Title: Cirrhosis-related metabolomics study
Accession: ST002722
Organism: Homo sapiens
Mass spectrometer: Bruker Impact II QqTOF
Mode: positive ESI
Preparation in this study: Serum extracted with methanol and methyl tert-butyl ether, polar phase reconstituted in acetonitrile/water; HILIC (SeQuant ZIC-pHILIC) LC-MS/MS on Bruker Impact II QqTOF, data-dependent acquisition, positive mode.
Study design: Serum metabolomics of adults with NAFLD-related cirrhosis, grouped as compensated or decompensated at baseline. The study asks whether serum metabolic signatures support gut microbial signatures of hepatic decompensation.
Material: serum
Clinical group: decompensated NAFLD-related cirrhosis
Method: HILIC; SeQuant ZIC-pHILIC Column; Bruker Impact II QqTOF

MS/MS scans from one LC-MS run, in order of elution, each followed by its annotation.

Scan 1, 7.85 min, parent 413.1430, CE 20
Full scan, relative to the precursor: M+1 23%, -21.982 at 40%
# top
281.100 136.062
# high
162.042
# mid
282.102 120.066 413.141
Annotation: Putatively N6-Threonylcarbamoyladenosine (C15H20N6O8, [M+H]+): C(=O)(Nc1ncnc2c1ncn2C1OC(CO)C(O)C1O)NC(C(=O)O)C(C)O. Belongs to Purine nucleosides.
Annotated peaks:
m/z 413.141 precursor
m/z 120.066 C4H10NO3+ from *NC(C(=O)O)C(C)O

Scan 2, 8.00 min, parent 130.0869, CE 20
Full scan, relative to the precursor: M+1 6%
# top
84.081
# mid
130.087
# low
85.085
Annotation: C6H12NO2+; most likely C6H11NO2 as [M+H]+. No structure assigned. Class: Carboxylic acids and derivatives.
Annotated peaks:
m/z 130.087 precursor
m/z 84.081 C5H10N+ (CH2O2 lost)

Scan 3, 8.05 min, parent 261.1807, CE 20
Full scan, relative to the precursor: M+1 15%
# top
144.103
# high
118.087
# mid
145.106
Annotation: Ion formula C12H25N2O4+; adduct and structure open.
Annotated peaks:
m/z 144.103 C7H14NO2+ (C5H11NO2 lost)
m/z 118.087 C5H12NO2+ (C7H13NO2 lost)

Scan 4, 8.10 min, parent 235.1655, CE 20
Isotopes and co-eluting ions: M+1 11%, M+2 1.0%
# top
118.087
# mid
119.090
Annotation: Ion formula C10H23N2O4+; adduct and structure open. Class: Carboxylic acids and derivatives.
Annotated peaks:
m/z 118.087 C5H12NO2+ (C5H11NO2 lost)

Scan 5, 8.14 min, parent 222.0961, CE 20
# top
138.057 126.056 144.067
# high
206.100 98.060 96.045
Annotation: C8H16NO6+; most likely C8H15NO6 as [M+H]+. No structure assigned. Class: Organooxygen compounds.
Structure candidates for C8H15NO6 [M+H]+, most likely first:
N-acetylglucosamine, CC(=O)NC1C(O)OC(CO)C(O)C1O 0.36
N-Acetyl-D-Mannosamine, CC(=O)NC(C=O)C(O)C(O)C(O)CO 0.11
CC(=O)NC(C(=O)C(O)CO)C(O)CO 0.04
not listed 0.49
Annotated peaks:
m/z 144.067 C6H10NO3+ (C2H6O3 lost)
m/z 138.057 C7H8NO2+ (CH8O4 lost)
m/z 126.056 C6H8NO2+ (C2H8O4 lost)
m/z 98.060 C5H8NO+ (C3H8O5 lost)
m/z 96.045 C5H6NO+ (C3H10O5 lost)

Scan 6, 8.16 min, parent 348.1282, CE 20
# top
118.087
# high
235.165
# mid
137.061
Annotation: Not annotated.

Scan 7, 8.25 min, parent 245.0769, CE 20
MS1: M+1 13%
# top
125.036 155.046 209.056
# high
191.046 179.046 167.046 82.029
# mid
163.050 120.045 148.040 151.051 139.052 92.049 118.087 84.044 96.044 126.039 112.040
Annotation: [M+H]+ of Pseudouridine (C9H12N2O6); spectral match. OCC1OC(c2cnc(O)nc2O)C(O)C1O. (Nucleosides, nucleotides, and analogues > Nucleoside and nucleotide analogues).
Annotated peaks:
m/z 209.056 C9H9N2O4+ (2 H2O lost)
m/z 191.046 C9H7N2O3+ (3 H2O lost)
m/z 179.046 C8H7N2O3+ (CH6O3 lost)
m/z 167.046 C7H7N2O3+ (C2H6O3 lost)
m/z 163.050 C8H7N2O2+ (CH6O4 lost)
m/z 155.046 C6H7N2O3+ (C3H6O3 lost)
m/z 151.051 C7H7N2O2+ (C2H6O4 lost)
m/z 148.040 C8H6NO2+ (CH7NO4 lost)
m/z 139.052 C6H7N2O2+ (C3H6O4 lost)
m/z 125.036 C5H5N2O2+ (C4H8O4 lost)
m/z 120.045 C7H6NO+ (C2H7NO5 lost)
m/z 112.040 C5H6NO2+ (C4H7NO4 lost)
m/z 96.044 C5H6NO+ (C4H7NO5 lost)
m/z 92.049 C6H6N+ (C3H7NO6 lost)
m/z 84.044 C4H6NO+ (C5H7NO5 lost)
m/z 82.029 C4H4NO+ (C5H9NO5 lost)

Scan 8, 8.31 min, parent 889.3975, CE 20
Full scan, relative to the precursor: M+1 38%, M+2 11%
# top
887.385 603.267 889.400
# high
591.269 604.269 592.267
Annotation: Unassigned.
